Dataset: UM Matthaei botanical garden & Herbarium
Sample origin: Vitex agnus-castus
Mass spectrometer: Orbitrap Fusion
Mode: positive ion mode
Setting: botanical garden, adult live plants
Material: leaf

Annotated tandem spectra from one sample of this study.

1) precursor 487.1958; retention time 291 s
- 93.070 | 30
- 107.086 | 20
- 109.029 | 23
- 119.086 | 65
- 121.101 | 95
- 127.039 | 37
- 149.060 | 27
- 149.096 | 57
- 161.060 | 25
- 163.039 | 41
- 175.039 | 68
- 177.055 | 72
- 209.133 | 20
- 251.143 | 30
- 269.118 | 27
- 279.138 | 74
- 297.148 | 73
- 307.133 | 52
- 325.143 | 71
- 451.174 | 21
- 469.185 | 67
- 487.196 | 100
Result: The ion is C26H31O9+. Confidence 0.92.
Assigned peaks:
m/z 487.196 C26H31O9+ precursor
m/z 469.185 C26H29O8+ (loss of H2O)
m/z 451.174 C26H27O7+ (loss of 2 H2O)
m/z 325.143 C20H21O4+
m/z 307.133 C20H19O3+
m/z 297.148 C19H21O3+
m/z 279.138 C19H19O2+
m/z 269.118 C17H17O3+
m/z 251.143 C18H19O+
m/z 209.133 C16H17+
m/z 177.055 C10H9O3+
m/z 175.039 C10H7O3+
m/z 163.039 C9H7O3+
m/z 161.060 C10H9O2+
m/z 149.096 C10H13O+
m/z 149.060 C9H9O2+
m/z 127.039 C6H7O3+
m/z 121.101 C9H13+
m/z 119.086 C9H11+
m/z 109.029 C6H5O2+
m/z 107.086 C8H11+
m/z 93.070 C7H9+

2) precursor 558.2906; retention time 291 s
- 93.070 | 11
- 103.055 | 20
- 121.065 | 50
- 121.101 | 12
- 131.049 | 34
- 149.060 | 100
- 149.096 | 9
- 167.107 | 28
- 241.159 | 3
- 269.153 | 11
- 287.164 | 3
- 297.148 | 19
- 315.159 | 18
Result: C27H44NO11+; most likely C27H40O11 as [M+NH4]+. No structure assigned. Class: Prenol lipids. Confidence 0.99.
Assigned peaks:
m/z 297.148 C19H21O3+
m/z 269.153 C18H21O2+
m/z 167.107 C10H15O2+
m/z 149.096 C10H13O+
m/z 149.060 C9H9O2+
m/z 131.049 C9H7O+
m/z 121.101 C9H13+
m/z 121.065 C8H9O+
m/z 103.055 C8H7+
m/z 93.070 C7H9+

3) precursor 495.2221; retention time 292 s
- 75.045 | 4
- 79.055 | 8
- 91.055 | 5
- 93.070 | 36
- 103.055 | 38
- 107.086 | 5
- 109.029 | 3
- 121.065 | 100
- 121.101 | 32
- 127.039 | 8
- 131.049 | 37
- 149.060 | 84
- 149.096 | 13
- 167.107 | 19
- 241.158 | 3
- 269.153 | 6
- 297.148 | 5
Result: The ion is C25H35O10+. Class: Prenol lipids. Confidence 1.00.
Assigned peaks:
m/z 297.148 C19H21O3+
m/z 269.153 C18H21O2+
m/z 167.107 C10H15O2+
m/z 149.096 C10H13O+
m/z 149.060 C9H9O2+
m/z 131.049 C9H7O+
m/z 127.039 C6H7O3+
m/z 121.101 C9H13+
m/z 121.065 C8H9O+
m/z 107.086 C8H11+
m/z 103.055 C8H7+
m/z 93.070 C7H9+
m/z 91.055 C7H7+
m/z 79.055 C6H7+

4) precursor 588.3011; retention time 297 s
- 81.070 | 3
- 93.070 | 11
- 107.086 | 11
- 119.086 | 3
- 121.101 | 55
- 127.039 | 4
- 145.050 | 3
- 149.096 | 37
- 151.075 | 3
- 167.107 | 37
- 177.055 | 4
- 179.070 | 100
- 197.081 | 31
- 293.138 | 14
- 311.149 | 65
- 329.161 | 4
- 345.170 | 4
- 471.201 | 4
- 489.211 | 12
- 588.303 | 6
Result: C28H46NO12+; most likely C28H42O12 as [M+NH4]+. No structure assigned. Confidence 0.98.
Assigned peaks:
m/z 588.303 C28H46NO12+ precursor
m/z 489.211 C26H33O9+ (loss of C2H13NO3)
m/z 471.201 C26H31O8+
m/z 329.161 C16H25O7+
m/z 311.149 C16H23O6+
m/z 293.138 C16H21O5+
m/z 197.081 C10H13O4+
m/z 179.070 C10H11O3+
m/z 167.107 C10H15O2+
m/z 149.096 C10H13O+
m/z 127.039 C6H7O3+
m/z 121.101 C9H13+
m/z 107.086 C8H11+
m/z 93.070 C7H9+

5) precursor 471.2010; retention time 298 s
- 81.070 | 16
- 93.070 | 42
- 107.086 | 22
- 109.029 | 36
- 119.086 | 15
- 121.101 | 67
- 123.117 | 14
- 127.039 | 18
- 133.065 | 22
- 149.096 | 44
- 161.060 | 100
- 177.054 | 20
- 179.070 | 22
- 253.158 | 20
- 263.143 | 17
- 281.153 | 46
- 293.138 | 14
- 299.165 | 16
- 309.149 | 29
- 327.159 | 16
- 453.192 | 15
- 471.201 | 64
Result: The ion is C26H31O8+. Confidence 0.91.
Assigned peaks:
m/z 471.201 C26H31O8+ precursor
m/z 453.192 C26H29O7+ (loss of H2O)
m/z 327.159 C20H23O4+
m/z 309.149 C20H21O3+
m/z 299.165 C19H23O3+
m/z 293.138 C16H21O5+
m/z 281.153 C19H21O2+
m/z 263.143 C19H19O+
m/z 253.158 C18H21O+
m/z 179.070 C10H11O3+
m/z 177.054 C10H9O3+
m/z 161.060 C10H9O2+
m/z 149.096 C10H13O+
m/z 133.065 C9H9O+
m/z 127.039 C6H7O3+
m/z 123.117 C9H15+
m/z 121.101 C9H13+
m/z 119.086 C9H11+
m/z 109.029 C6H5O2+
m/z 107.086 C8H11+
m/z 93.070 C7H9+
m/z 81.070 C6H9+
